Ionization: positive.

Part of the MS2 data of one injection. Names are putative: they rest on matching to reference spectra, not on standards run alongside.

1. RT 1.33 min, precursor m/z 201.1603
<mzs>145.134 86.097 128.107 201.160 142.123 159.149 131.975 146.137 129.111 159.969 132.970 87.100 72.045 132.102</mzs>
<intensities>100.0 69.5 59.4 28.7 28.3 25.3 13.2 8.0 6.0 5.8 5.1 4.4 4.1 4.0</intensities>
<assignment>"C7H17N2O+ (piece *NCCCCCNC(C)=O)" "C5H12N+" "C7H14NO+ (C3H7NO lost)" "C10H21N2O2+ precursor" "C8H16NO+ (piece *CCCCCNC(=O)CC)" "C8H19N2O+ (C2H2O lost)" "" "" "" "" "" "" "C3H6NO+" ""</assignment>
What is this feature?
[M+H]+ of C10H20N2O2; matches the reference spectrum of C(CCCCNC(=O)CC)NC(C)=O.

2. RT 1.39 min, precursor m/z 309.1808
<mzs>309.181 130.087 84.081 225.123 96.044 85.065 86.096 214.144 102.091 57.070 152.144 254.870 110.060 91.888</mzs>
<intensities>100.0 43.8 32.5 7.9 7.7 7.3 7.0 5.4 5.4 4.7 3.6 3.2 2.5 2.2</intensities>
<assignment>"C16H25N2O4+ precursor" "C6H12NO2+" "C5H10N+" "C11H17N2O3+ (C5H8O lost)" "C5H6NO+" "C5H9O+" "C5H12N+" "C11H20NO3+ (C5H5NO lost)" "C5H12NO+" "C4H9+" "C10H18N+" "" "C6H8NO+" ""</assignment>
What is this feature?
Tentative composition C16H25N2O4+. Estimated probability 0.64.

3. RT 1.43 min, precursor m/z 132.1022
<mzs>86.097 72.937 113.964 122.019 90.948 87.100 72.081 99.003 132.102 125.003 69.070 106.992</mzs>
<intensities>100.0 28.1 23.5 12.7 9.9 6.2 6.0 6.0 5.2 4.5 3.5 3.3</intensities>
<assignment>"C5H12N+ (CH2O2 lost)" "" "" "" "" "" "C4H10N+ (C2H4O2 lost)" "" "C6H14NO2+ precursor" "" "" ""</assignment>
What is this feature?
The ion is C6H14NO2+. Likely class: Carboxylic acids and derivatives. May be an in-source fragment. Estimated probability 1.00.

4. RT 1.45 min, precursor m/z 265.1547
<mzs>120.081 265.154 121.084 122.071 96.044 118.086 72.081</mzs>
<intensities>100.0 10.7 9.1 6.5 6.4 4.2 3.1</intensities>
<assignment>"C8H10N+ phenylalanine immonium" "C14H21N2O3+ precursor" "" "" "" "C5H12NO2+ (piece *NC(C(=O)O)C(C)C)" "C4H10N+ valine immonium"</assignment>
Annotation?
Phenylalanylvaline, C14H20N2O3, [M+H]+, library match (level 2). SMILES CC(C)C(NC(=O)C(N)Cc1ccccc1)C(=O)O

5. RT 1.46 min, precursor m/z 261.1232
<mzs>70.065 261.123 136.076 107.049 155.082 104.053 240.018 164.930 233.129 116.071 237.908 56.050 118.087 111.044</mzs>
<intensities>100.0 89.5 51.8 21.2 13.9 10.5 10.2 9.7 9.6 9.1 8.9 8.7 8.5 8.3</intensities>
<assignment>"C4H8N+" "C14H17N2O3+ precursor" "C8H10NO+" "C7H7O+" "C7H11N2O2+" "" "" "" "C13H17N2O2+ (CO lost)" "C5H10NO2+" "" "C3H6N+" "C5H12NO2+" "C6H7O2+"</assignment>
Best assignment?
[M+H]+ of C14H16N2O3: cyclo(tyrosyl-prolyl), O=C1NC(Cc2ccc(O)cc2)C(=O)N2CCCC12, or an isomer much like it. Likely class: Carboxylic acids and derivatives. Estimated probability 0.95.
Structure candidates for C14H16N2O3 [M+H]+, most likely first: cyclo(tyrosyl-prolyl), O=C1NC(Cc2ccc(O)cc2)C(=O)N2CCCC12 (0.95); other (0.05)

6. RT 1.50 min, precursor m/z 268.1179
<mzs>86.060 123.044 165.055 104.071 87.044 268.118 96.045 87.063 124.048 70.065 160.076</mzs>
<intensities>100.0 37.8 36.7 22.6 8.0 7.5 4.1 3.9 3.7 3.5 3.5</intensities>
<assignment>"C4H8NO+" "C7H7O2+" "C9H9O3+" "C4H10NO2+" "C4H7O2+" "C13H18NO5+ precursor" "C5H6NO+" "" "" "" ""</assignment>
What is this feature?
Ion C13H18NO5+, likely [M+H]+ of C13H17NO5; structure open. Likely class: Carboxylic acids and derivatives. Estimated probability 0.99.
Structure candidates for C13H17NO5 [M+H]+, most likely first: O=C(O)CCCNC(=O)CCc1ccc(O)c(O)c1 (in silico) (0.22); other (0.78)

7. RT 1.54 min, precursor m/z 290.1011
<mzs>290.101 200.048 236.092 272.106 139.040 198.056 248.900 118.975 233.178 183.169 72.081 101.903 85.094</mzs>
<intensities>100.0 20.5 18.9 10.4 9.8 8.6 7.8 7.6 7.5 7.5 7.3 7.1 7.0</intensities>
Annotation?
No annotation.

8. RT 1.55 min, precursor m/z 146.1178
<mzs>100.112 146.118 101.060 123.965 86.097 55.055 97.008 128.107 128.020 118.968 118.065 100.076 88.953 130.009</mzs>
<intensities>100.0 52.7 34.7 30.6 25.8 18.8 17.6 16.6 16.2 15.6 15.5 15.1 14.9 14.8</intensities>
<assignment>"C6H14N+ (CH2O2 lost)" "C7H16NO2+ precursor" "C5H9O2+ (C2H7N lost)" "" "C5H12N+ (C2H4O2 lost)" "C4H7+ (C3H9NO2 lost)" "" "C7H14NO+ (H2O lost)" "" "" "" "C5H10NO+ (C2H6O lost)" "" ""</assignment>
What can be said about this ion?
The ion is C7H16NO2+. Estimated probability 0.99.
